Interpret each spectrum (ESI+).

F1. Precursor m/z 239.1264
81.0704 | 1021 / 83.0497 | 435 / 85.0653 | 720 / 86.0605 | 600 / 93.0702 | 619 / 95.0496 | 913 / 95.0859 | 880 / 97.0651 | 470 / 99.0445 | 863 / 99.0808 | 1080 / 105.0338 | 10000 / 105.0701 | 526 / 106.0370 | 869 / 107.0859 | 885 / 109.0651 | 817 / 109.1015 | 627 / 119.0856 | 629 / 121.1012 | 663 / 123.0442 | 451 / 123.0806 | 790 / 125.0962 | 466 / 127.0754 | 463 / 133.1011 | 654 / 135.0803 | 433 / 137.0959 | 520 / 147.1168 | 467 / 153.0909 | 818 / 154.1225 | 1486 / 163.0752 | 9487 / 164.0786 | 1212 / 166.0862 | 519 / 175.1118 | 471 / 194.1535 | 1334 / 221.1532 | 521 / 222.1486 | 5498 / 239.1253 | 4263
C13H19O4+; most likely C13H18O4 as [M+H]+. No structure assigned. Likely class: Benzene and substituted derivatives. Confidence 0.95. Observed at 4.0 min.
Assigned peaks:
239.1253 C13H19O4+ precursor
175.1118 C12H15O+ (CH2O2 + H2O lost)
163.0752 C10H11O2+ (C3H8O2 lost)
147.1168 C11H15+ (C2H4O4 lost)
137.0959 C9H13O+ (C4H6O3 lost)
127.0754 C7H11O2+ (C6H8O2 lost)
123.0442 C7H7O2+ (C6H12O2 lost)
119.0856 C9H11+ (C4H8O4 lost)
109.1015 C8H13+ (C5H6O4 lost)
109.0651 C7H9O+ (C6H10O3 lost)
107.0859 C8H11+ (C5H8O4 lost)
105.0701 C8H9+ (C5H10O4 lost)
105.0338 C7H5O+ (C6H14O3 lost)
99.0808 C6H11O+ (C7H8O3 lost)
99.0445 C5H7O2+ (C8H12O2 lost)
97.0651 C6H9O+ (C7H10O3 lost)
95.0859 C7H11+ (C6H8O4 lost)
95.0496 C6H7O+ (C7H12O3 lost)
93.0702 C7H9+ (C6H10O4 lost)
85.0653 C5H9O+ (C8H10O3 lost)
83.0497 C5H7O+ (C8H12O3 lost)
81.0704 C6H9+ (C7H10O4 lost)
Ranked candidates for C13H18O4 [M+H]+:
0.10 1-(2-hydroxypropoxy)propan-2-yl benzoate, CC(O)COCC(C)OC(=O)c1ccccc1
0.90 not listed

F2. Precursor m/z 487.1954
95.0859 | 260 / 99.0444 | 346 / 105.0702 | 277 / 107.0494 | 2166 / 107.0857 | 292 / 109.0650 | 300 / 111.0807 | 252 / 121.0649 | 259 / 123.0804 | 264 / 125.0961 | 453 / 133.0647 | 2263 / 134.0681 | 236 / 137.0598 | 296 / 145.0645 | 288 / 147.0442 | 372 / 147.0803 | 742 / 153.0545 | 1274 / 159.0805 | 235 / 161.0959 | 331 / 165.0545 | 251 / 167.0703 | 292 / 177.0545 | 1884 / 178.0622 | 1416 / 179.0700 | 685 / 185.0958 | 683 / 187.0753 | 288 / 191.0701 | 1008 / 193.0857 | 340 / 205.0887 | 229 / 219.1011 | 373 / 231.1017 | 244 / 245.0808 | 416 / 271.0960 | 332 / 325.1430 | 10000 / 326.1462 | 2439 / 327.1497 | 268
Formula only (level 4): ion C26H31O9+; adduct uncertain. Observed at 3.7 min.
Assigned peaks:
325.1430 C20H21O4+ (C6H10O5 lost)
245.0808 C14H13O4+
191.0701 C11H11O3+
185.0958 C13H13O+
179.0700 C10H11O3+
178.0622 C10H10O3+•
177.0545 C10H9O3+
153.0545 C8H9O3+
147.0803 C10H11O+
133.0647 C9H9O+
107.0494 C7H7O+

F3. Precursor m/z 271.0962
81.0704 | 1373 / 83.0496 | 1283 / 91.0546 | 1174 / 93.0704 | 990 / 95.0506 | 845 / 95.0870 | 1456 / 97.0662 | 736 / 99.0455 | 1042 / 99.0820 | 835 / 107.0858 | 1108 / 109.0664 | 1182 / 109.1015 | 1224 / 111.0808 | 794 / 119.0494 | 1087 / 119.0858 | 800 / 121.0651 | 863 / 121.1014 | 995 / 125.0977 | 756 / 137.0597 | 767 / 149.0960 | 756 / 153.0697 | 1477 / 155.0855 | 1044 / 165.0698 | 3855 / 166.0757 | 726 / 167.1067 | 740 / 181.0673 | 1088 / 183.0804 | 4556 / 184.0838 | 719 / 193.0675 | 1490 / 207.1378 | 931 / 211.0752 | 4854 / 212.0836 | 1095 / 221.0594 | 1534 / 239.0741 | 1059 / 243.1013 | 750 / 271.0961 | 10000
C16H15O4+; most likely C16H14O4 as [M+H]+. No structure assigned. Likely class: Stilbenes. Confidence 0.91. Observed at 3.5 min.
Assigned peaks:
271.0961 C16H15O4+ precursor
243.1013 C15H15O3+ (CO lost)
221.0594 C15H9O2+ (CH6O2 lost)
212.0836 C14H12O2+•
211.0752 C14H11O2+ (C2H4O2 lost)
183.0804 C13H11O+ (C3H4O3 lost)
165.0698 C13H9+ (C3H6O4 lost)
155.0855 C12H11+ (C4H4O4 lost)
153.0697 C12H9+ (C4H6O4 lost)
137.0597 C8H9O2+ (C8H6O2 lost)
121.0651 C8H9O+ (C8H6O3 lost)
119.0858 C9H11+ (C7H4O4 lost)
119.0494 C8H7O+ (C8H8O3 lost)
107.0858 C8H11+ (C8H4O4 lost)
93.0704 C7H9+ (C9H6O4 lost)
91.0546 C7H7+ (C9H8O4 lost)
83.0496 C5H7O+ (C11H8O3 lost)
81.0704 C6H9+ (C10H6O4 lost)
Ranked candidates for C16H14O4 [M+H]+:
0.12 COc1cc(C=Cc2ccc(O)c(C=O)c2)ccc1O
0.05 COc1cc(C=Cc2ccc(O)cc2)cc(C=O)c1O (in silico)
0.83 not listed

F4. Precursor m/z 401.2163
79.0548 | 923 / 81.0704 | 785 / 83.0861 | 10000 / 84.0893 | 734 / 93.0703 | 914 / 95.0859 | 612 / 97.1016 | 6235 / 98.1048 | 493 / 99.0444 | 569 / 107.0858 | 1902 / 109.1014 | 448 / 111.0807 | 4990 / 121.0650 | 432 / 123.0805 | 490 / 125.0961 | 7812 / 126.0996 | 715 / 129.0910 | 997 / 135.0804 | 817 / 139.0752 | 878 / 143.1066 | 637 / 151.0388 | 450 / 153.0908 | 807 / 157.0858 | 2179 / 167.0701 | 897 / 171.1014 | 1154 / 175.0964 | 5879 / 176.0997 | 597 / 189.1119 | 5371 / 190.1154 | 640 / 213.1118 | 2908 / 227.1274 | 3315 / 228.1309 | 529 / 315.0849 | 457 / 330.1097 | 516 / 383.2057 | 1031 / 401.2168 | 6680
Best ion formula, uncertain: C20H33O8+. Confidence 0.70. Observed at 3.8 min.
Assigned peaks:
401.2168 C20H33O8+ precursor
383.2057 C20H31O7+ (H2O lost)
227.1274 C12H19O4+ (C8H14O4 lost)
213.1118 C11H17O4+ (C9H16O4 lost)
189.1119 C9H17O4+
175.0964 C8H15O4+
171.1014 C9H15O3+
167.0701 C9H11O3+
157.0858 C8H13O3+
151.0388 C8H7O3+
143.1066 C8H15O2+
139.0752 C8H11O2+
129.0910 C7H13O2+
121.0650 C8H9O+
111.0807 C7H11O+
109.1014 C8H13+
107.0858 C8H11+
99.0444 C5H7O2+
97.1016 C7H13+
95.0859 C7H11+
93.0703 C7H9+
83.0861 C6H11+
81.0704 C6H9+
79.0548 C6H7+

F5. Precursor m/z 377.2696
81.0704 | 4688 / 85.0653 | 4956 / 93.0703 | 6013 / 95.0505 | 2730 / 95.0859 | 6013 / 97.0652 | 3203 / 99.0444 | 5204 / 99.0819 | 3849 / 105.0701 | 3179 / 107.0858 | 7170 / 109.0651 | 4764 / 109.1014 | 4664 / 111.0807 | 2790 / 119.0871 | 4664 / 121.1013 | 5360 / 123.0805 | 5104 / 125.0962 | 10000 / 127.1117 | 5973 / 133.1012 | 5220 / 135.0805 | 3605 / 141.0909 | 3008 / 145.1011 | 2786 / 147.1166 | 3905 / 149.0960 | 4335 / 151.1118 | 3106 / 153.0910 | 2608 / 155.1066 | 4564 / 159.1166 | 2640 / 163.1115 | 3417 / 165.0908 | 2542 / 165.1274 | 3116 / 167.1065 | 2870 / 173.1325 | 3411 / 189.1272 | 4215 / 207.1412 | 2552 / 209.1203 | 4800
Precursor ion composition C23H37O4+; no structure assigned. Observed at 4.1 min.
Assigned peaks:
189.1272 C13H17O+ (C10H20O3 lost)
173.1325 C13H17+
167.1065 C10H15O2+
165.1274 C11H17O+
165.0908 C10H13O2+
163.1115 C11H15O+
159.1166 C12H15+
155.1066 C9H15O2+
151.1118 C10H15O+
147.1166 C11H15+
145.1011 C11H13+
141.0909 C8H13O2+
127.1117 C8H15O+
111.0807 C7H11O+
109.1014 C8H13+
109.0651 C7H9O+
107.0858 C8H11+
105.0701 C8H9+
99.0444 C5H7O2+
97.0652 C6H9O+
95.0859 C7H11+
93.0703 C7H9+
85.0653 C5H9O+
81.0704 C6H9+

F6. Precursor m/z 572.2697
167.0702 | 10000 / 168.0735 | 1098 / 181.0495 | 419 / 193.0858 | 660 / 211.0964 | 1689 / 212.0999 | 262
C27H42NO12+; most likely C27H38O12 as [M+NH4]+. No structure assigned. Likely class: Lignan glycosides. Confidence 0.99. Observed at 2.7 min.
Assigned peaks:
211.0964 C11H15O4+
193.0858 C11H13O3+
181.0495 C9H9O4+
167.0702 C9H11O3+

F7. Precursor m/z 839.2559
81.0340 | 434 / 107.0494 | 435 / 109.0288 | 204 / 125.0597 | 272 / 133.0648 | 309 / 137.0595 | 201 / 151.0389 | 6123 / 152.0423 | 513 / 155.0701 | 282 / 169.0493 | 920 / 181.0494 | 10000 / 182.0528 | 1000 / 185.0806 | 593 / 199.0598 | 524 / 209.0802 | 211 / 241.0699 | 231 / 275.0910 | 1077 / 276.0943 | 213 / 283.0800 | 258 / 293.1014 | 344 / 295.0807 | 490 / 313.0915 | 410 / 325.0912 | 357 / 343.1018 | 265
The ion is C38H47O21+. Likely class: Tannins. Confidence 0.94. Observed at 2.9 min.
Assigned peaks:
313.0915 C14H17O8+
295.0807 C14H15O7+
275.0910 C15H15O5+
199.0598 C9H11O5+
185.0806 C9H13O4+
181.0494 C9H9O4+
169.0493 C8H9O4+
151.0389 C8H7O3+
107.0494 C7H7O+
81.0340 C5H5O+

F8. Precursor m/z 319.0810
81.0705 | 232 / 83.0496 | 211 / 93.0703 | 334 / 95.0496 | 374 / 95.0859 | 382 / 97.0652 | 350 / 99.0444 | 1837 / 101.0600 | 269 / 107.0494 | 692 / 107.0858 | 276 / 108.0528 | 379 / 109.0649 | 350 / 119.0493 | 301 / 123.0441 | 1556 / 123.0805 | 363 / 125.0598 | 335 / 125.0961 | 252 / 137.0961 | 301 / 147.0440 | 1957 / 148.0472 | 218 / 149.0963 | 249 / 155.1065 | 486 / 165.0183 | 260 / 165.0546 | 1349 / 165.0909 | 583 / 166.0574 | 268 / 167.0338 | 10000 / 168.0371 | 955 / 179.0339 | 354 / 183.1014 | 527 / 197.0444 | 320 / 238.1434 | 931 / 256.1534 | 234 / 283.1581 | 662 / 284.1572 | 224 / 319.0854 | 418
C16H15O7+; most likely C16H14O7 as [M+H]+. No structure assigned. Likely class: Flavonoids. Confidence 0.98. Observed at 2.8 min.
Assigned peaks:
167.0338 C8H7O4+ (C8H8O3 lost)
165.0546 C9H9O3+ (C7H6O4 lost)
147.0440 C9H7O2+ (C7H8O5 lost)
123.0441 C7H7O2+ (C9H8O5 lost)
107.0494 C7H7O+
99.0444 C5H7O2+
Ranked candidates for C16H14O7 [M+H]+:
0.09 O=Cc1c(O)cc(O)c2c1OC(c1ccc(O)c(O)c1)C(O)C2
0.08 O=Cc1c(O)cc2c(c1O)CC(O)C(c1ccc(O)c(O)c1)O2
0.83 not listed

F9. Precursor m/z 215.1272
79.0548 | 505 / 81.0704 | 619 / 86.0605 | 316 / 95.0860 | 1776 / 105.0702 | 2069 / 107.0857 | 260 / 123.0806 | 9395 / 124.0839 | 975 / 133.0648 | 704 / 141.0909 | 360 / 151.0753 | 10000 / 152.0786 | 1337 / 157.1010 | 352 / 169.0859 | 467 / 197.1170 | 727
The ion is C11H19O4+. Confidence 1.00. Observed at 3.2 min.
Assigned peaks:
197.1170 C11H17O3+ (H2O lost)
169.0859 C9H13O3+ (C2H6O lost)
151.0753 C9H11O2+ (C2H8O2 lost)
133.0648 C9H9O+ (C2H10O3 lost)
105.0702 C8H9+ (C3H10O4 lost)
95.0860 C7H11+ (C4H8O4 lost)
81.0704 C6H9+ (C5H10O4 lost)
79.0548 C6H7+ (C5H12O4 lost)

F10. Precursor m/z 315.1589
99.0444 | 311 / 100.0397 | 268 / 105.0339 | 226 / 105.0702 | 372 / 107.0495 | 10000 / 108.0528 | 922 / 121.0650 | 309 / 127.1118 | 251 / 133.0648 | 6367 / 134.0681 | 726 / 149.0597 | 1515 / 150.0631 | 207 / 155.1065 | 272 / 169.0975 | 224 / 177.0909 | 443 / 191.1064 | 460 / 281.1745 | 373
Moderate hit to Platyphyllonol, O=C(CCc1ccc(O)cc1)CC(O)CCc1ccc(O)cc1; C19H22O4 as [M+H]+. The formula is firmer than the structure. (Diarylheptanoids). Observed at 3.4 min.
Assigned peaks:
133.0648 C9H9O+ (C10H14O3 lost)
121.0650 C8H9O+ (C11H14O3 lost)
107.0495 C7H7O+
105.0702 C8H9+

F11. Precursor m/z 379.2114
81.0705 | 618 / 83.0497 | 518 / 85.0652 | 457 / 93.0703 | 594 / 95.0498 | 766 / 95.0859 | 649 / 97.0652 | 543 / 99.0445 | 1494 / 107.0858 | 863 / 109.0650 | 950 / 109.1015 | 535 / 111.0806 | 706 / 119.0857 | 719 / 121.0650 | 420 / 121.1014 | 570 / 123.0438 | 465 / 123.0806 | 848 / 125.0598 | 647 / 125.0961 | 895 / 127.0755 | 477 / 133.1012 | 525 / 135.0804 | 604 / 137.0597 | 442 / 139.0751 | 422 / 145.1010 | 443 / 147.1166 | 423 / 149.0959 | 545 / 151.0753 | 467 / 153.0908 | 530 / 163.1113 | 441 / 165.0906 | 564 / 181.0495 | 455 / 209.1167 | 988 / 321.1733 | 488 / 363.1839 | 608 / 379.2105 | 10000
C21H31O6+; most likely C21H30O6 as [M+H]+. No structure assigned. Confidence 0.76. Observed at 3.1 min.
Assigned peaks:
379.2105 C21H31O6+ precursor
209.1167 C12H17O3+ (C9H14O3 lost)
181.0495 C9H9O4+ (C12H22O2 lost)
165.0906 C10H13O2+
163.1113 C11H15O+
151.0753 C9H11O2+
147.1166 C11H15+
145.1010 C11H13+
139.0751 C8H11O2+
137.0597 C8H9O2+
127.0755 C7H11O2+
125.0598 C7H9O2+
123.0438 C7H7O2+
121.0650 C8H9O+
119.0857 C9H11+
111.0806 C7H11O+
109.1015 C8H13+
109.0650 C7H9O+
107.0858 C8H11+
99.0445 C5H7O2+
97.0652 C6H9O+
95.0859 C7H11+
95.0498 C6H7O+
93.0703 C7H9+
85.0652 C5H9O+
83.0497 C5H7O+
81.0705 C6H9+

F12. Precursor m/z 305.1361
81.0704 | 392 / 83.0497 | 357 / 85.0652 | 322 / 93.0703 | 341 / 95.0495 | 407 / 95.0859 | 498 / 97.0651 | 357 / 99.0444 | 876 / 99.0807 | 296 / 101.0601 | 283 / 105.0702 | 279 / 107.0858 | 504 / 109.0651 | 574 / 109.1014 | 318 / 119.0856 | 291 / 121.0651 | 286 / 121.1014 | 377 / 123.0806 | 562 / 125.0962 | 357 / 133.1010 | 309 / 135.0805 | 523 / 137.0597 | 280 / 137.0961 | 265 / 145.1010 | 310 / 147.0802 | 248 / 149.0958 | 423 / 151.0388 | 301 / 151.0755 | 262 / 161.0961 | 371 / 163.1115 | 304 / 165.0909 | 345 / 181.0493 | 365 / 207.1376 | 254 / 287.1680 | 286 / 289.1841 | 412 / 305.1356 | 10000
The ion is C15H22NaO5+. This ion alone may not settle the call. Confidence 0.92. Observed at 3.1 min.
Assigned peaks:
305.1356 C15H22NaO5+ precursor
207.1376 C13H19O2+ (C2H3NaO3 lost)
181.0493 C9H9O4+ (C6H13NaO lost)
165.0909 C10H13O2+ (C5H9NaO3 lost)
163.1115 C11H15O+ (C4H7NaO4 lost)
161.0961 C11H13O+ (C4H9NaO4 lost)
151.0755 C9H11O2+ (C6H11NaO3 lost)
151.0388 C8H7O3+ (C7H15NaO2 lost)
147.0802 C10H11O+ (C5H11NaO4 lost)
145.1010 C11H13+ (C4H9NaO5 lost)
137.0961 C9H13O+ (C6H9NaO4 lost)
137.0597 C8H9O2+ (C7H13NaO3 lost)
121.0651 C8H9O+ (C7H13NaO4 lost)
119.0856 C9H11+ (C6H11NaO5 lost)
109.1014 C8H13+ (C7H9NaO5 lost)
109.0651 C7H9O+ (C8H13NaO4 lost)
107.0858 C8H11+ (C7H11NaO5 lost)
105.0702 C8H9+
101.0601 C5H9O2+
99.0807 C6H11O+
99.0444 C5H7O2+
97.0651 C6H9O+
95.0859 C7H11+
95.0495 C6H7O+
93.0703 C7H9+
85.0652 C5H9O+
83.0497 C5H7O+
81.0704 C6H9+

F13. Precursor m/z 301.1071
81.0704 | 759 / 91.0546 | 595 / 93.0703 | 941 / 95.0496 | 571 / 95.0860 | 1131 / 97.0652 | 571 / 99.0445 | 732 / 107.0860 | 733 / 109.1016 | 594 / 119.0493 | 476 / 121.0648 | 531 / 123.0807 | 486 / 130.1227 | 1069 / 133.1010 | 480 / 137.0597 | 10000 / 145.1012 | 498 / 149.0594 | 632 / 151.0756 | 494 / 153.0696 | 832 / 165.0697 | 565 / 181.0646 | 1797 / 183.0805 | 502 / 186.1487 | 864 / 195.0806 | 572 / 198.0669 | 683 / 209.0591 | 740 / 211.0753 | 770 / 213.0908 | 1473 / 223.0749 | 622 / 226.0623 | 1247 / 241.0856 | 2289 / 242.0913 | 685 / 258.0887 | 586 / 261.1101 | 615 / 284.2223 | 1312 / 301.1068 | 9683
Best ion formula, uncertain: C17H17O5+. Confidence 0.80. Observed at 3.9 min.
Assigned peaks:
301.1068 C17H17O5+ precursor
241.0856 C15H13O3+ (C2H4O2 lost)
226.0623 C14H10O3+•
223.0749 C15H11O2+ (C2H6O3 lost)
213.0908 C14H13O2+ (C3H4O3 lost)
211.0753 C14H11O2+ (C3H6O3 lost)
209.0591 C14H9O2+ (C3H8O3 lost)
195.0806 C14H11O+ (C3H6O4 lost)
183.0805 C13H11O+ (C4H6O4 lost)
181.0646 C13H9O+ (C4H8O4 lost)
165.0697 C13H9+ (C4H8O5 lost)
153.0696 C12H9+ (C5H8O5 lost)
151.0756 C9H11O2+ (C8H6O3 lost)
149.0594 C9H9O2+ (C8H8O3 lost)
145.1012 C11H13+ (C6H4O5 lost)
137.0597 C8H9O2+ (C9H8O3 lost)
121.0648 C8H9O+ (C9H8O4 lost)
119.0493 C8H7O+ (C9H10O4 lost)
107.0860 C8H11+ (C9H6O5 lost)
99.0445 C5H7O2+
97.0652 C6H9O+
95.0860 C7H11+
95.0496 C6H7O+
93.0703 C7H9+
91.0546 C7H7+
81.0704 C6H9+
Ranked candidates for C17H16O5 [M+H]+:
0.08 2,3-bis(4-hydroxy-3-methoxyphenyl)prop-2-enal, COc1cc(C=C(C=O)c2ccc(O)c(OC)c2)ccc1O
0.04 COc1cc(C=Cc2cc(C=O)c(O)c(OC)c2)ccc1O
0.88 not listed

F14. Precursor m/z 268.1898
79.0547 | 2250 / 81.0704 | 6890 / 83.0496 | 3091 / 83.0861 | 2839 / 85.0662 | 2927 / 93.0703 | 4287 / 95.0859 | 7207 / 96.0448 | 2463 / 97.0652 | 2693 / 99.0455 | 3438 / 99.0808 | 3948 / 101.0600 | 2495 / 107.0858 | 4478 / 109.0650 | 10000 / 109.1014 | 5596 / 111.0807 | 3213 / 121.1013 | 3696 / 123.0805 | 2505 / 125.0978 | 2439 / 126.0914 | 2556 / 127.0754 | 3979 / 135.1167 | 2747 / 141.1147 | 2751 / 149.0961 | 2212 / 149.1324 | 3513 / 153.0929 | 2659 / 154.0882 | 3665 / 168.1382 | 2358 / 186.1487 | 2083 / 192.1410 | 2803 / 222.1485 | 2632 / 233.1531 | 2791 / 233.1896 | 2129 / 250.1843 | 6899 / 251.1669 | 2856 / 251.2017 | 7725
The ion is C15H26NO3+. Confidence 1.00. Observed at 4.3 min.
Assigned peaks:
233.1531 C15H21O2+ (H2O + NH3 lost)
222.1485 C13H20NO2+ (C2H6O lost)
186.1487 C10H20NO2+ (C5H6O lost)
168.1382 C10H18NO+ (C5H8O2 lost)
149.1324 C11H17+ (C4H9NO3 lost)
135.1167 C10H15+ (C5H11NO3 lost)
127.0754 C7H11O2+ (C8H15NO lost)
111.0807 C7H11O+ (C8H15NO2 lost)
109.1014 C8H13+ (C7H13NO3 lost)
109.0650 C7H9O+ (C8H17NO2 lost)
107.0858 C8H11+ (C7H15NO3 lost)
101.0600 C5H9O2+ (C10H17NO lost)
99.0808 C6H11O+ (C9H15NO2 lost)
97.0652 C6H9O+ (C9H17NO2 lost)
95.0859 C7H11+ (C8H15NO3 lost)
93.0703 C7H9+ (C8H17NO3 lost)
83.0861 C6H11+ (C9H15NO3 lost)
83.0496 C5H7O+ (C10H19NO2 lost)
81.0704 C6H9+ (C9H17NO3 lost)
79.0547 C6H7+ (C9H19NO3 lost)

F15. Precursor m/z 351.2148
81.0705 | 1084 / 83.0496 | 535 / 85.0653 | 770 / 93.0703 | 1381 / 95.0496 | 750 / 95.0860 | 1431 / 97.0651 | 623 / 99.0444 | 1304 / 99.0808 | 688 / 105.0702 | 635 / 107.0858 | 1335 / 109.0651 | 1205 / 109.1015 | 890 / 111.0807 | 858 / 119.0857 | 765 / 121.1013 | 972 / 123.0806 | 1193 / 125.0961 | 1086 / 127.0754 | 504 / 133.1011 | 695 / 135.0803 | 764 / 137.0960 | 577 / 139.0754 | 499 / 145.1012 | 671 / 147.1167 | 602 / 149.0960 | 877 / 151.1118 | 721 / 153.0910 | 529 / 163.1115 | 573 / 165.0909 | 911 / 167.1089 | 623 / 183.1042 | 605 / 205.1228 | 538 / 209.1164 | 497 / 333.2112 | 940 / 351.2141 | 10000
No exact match. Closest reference: FA 18:3;O2 ([M+H-H2O]+ 293.2111), shifted by +58.0055 (+C2H2O2). Ion formula C20H31O5+. The formula is firmer than the structure. Observed at 4.2 min.
Assigned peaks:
351.2141 C20H31O5+ precursor
209.1164 C12H17O3+ (C8H14O2 lost)
205.1228 C13H17O2+ (C7H14O3 lost)
165.0909 C10H13O2+ (C10H18O3 lost)
163.1115 C11H15O+ (C9H16O4 lost)
151.1118 C10H15O+
147.1167 C11H15+
145.1012 C11H13+
139.0754 C8H11O2+
137.0960 C9H13O+
127.0754 C7H11O2+
119.0857 C9H11+
111.0807 C7H11O+
109.1015 C8H13+
109.0651 C7H9O+
107.0858 C8H11+
105.0702 C8H9+
97.0651 C6H9O+
95.0860 C7H11+
95.0496 C6H7O+
93.0703 C7H9+
85.0653 C5H9O+
83.0496 C5H7O+
81.0705 C6H9+

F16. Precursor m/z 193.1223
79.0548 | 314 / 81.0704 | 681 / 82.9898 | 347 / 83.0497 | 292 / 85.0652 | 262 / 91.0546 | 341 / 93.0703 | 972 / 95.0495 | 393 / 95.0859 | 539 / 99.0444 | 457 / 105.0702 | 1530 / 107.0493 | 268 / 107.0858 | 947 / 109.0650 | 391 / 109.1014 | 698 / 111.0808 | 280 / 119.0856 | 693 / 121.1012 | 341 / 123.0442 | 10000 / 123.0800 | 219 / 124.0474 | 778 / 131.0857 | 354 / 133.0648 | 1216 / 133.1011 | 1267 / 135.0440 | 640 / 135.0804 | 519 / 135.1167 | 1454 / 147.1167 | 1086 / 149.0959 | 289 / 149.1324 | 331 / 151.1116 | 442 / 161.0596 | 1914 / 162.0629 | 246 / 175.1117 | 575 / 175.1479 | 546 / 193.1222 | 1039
The ion is C12H17O2+. Confidence 1.00. Observed at 4.2 min.
Assigned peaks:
193.1222 C12H17O2+ precursor
175.1117 C12H15O+ (H2O lost)
151.1116 C10H15O+ (C2H2O lost)
147.1167 C11H15+ (CH2O2 lost)
135.1167 C10H15+ (C2H2O2 lost)
135.0440 C8H7O2+ (C4H10 lost)
133.0648 C9H9O+ (C3H8O lost)
123.0442 C7H7O2+ (C5H10 lost)
119.0856 C9H11+ (C3H6O2 lost)
109.1014 C8H13+ (C4H4O2 lost)
107.0858 C8H11+ (C4H6O2 lost)
105.0702 C8H9+ (C4H8O2 lost)
99.0444 C5H7O2+ (C7H10 lost)
95.0859 C7H11+ (C5H6O2 lost)
93.0703 C7H9+ (C5H8O2 lost)
81.0704 C6H9+ (C6H8O2 lost)

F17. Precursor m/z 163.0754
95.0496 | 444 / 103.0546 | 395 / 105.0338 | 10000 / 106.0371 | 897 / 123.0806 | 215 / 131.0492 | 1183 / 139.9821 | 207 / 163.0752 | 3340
The ion is C10H11O2+. Confidence 1.00. Observed at 3.9 min.
Assigned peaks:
163.0752 C10H11O2+ precursor
131.0492 C9H7O+ (CH4O lost)
105.0338 C7H5O+ (C3H6O lost)
95.0496 C6H7O+ (C4H4O lost)

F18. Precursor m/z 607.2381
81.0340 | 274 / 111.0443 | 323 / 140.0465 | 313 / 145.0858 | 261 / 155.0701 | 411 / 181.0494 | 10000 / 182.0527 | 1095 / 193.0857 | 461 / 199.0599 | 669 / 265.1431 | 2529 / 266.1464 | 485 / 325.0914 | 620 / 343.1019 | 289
The ion is C30H39O13+. Confidence 0.98. Observed at 3.0 min.
Assigned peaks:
325.0914 C15H17O8+
265.1431 C15H21O4+
199.0599 C9H11O5+
193.0857 C11H13O3+
181.0494 C9H9O4+
155.0701 C8H11O3+

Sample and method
Source given for the study: drinking fountain
MS platform: Q Exactive
Preparation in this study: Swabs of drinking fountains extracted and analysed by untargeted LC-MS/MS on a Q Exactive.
Setting: public drinking fountain
Material: drinking fountain swab
Dataset: Wide MS Course Human Habitat Group 5
Tags: Metabolomics, Meta-metabolimcs
MassIVE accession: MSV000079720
